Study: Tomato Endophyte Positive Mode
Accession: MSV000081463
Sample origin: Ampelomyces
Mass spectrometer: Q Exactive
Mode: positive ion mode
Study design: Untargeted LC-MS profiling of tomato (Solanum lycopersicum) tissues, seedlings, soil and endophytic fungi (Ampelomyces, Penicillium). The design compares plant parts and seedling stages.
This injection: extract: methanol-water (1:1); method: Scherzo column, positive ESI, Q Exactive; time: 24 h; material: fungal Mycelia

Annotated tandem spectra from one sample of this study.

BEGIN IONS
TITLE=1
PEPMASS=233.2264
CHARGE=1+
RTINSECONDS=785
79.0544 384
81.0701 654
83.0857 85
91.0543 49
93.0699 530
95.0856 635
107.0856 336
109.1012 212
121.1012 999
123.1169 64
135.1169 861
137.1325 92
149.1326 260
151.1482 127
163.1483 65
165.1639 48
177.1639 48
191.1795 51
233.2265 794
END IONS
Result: Ion formula C17H29+; adduct and structure open. Confidence 1.00.
Peak formulas, by exact mass: m/z 79.0544 C6H7+ | m/z 81.0701 C6H9+ | m/z 83.0857 C6H11+ | m/z 91.0543 C7H7+ | m/z 93.0699 C7H9+ | m/z 95.0856 C7H11+ | m/z 107.0856 C8H11+ | m/z 109.1012 C8H13+ | m/z 121.1012 C9H13+ | m/z 123.1169 C9H15+ | m/z 135.1169 C10H15+ loss of C7H14 | m/z 137.1325 C10H17+ loss of C7H12 | m/z 149.1326 C11H17+ loss of C6H12 | m/z 151.1482 C11H19+ loss of C6H10 | m/z 163.1483 C12H19+ loss of C5H10 | m/z 165.1639 C12H21+ loss of C5H8 | m/z 177.1639 C13H21+ loss of C4H8 | m/z 191.1795 C14H23+ loss of C3H6 | m/z 233.2265 precursor

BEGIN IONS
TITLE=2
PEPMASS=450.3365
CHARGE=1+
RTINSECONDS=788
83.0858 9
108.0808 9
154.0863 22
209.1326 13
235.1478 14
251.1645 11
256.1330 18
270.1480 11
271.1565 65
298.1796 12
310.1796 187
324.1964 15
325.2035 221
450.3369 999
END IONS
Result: Ion formula C30H44NO2+; adduct and structure open. Another ion of the same compound would help confirm this. Confidence 0.92.
Peak formulas, by exact mass: m/z 83.0858 C6H11+ | m/z 108.0808 C7H10N+ | m/z 154.0863 C8H12NO2+ | m/z 209.1326 C16H17+ | m/z 235.1478 C18H19+ | m/z 256.1330 C16H18NO2+ | m/z 270.1480 C17H20NO2+ | m/z 271.1565 C17H21NO2+• | m/z 298.1796 C19H24NO2+ | m/z 310.1796 C20H24NO2+ | m/z 324.1964 C21H26NO2+ | m/z 325.2035 C21H27NO2+• | m/z 450.3369 precursor

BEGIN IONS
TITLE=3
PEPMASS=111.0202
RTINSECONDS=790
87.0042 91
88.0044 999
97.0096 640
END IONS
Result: No annotation.

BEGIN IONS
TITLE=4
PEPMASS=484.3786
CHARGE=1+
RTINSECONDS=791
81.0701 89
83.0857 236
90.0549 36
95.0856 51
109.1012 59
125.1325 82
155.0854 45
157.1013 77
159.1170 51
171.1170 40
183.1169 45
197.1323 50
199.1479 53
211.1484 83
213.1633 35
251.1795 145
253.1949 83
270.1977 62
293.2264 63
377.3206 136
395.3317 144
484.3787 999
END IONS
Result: Ion formula probably C31H50NO3+. Class: Steroids and steroid derivatives. Confidence 0.89.
Peak formulas, by exact mass: m/z 81.0701 C6H9+ | m/z 83.0857 C6H11+ | m/z 90.0549 C3H8NO2+ | m/z 95.0856 C7H11+ | m/z 109.1012 C8H13+ | m/z 125.1325 C9H17+ | m/z 155.0854 C12H11+ | m/z 157.1013 C12H13+ | m/z 159.1170 C12H15+ | m/z 171.1170 C13H15+ | m/z 183.1169 C14H15+ | m/z 197.1323 C15H17+ | m/z 199.1479 C15H19+ | m/z 211.1484 C16H19+ | m/z 213.1633 C16H21+ | m/z 251.1795 C19H23+ | m/z 253.1949 C19H25+ | m/z 270.1977 C19H26O+• | m/z 293.2264 C22H29+ | m/z 377.3206 C28H41+ | m/z 395.3317 C28H43O+ loss of C3H7NO2 | m/z 484.3787 precursor

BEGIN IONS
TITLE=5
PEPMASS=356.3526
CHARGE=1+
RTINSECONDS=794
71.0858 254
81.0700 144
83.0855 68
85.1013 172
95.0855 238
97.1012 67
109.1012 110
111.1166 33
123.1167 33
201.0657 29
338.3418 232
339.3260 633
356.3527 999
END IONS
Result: Tentative: Arachidoyl Ethanolamide (C22H45NO2, [M+H]+), CCCCCCCCCCCCCCCCCCCC(=O)NCCO, or a close isomer. Lipid shorthand: NAE 20:0. The spectrum does not place double bonds or branches.
Peak formulas, by exact mass: m/z 71.0858 C5H11+ | m/z 81.0700 C6H9+ | m/z 83.0855 C6H11+ | m/z 85.1013 C6H13+ | m/z 95.0855 C7H11+ | m/z 97.1012 C7H13+ | m/z 109.1012 C8H13+ | m/z 338.3418 C22H44NO+ loss of H2O | m/z 339.3260 C22H43O2+ loss of NH3 | m/z 356.3527 precursor
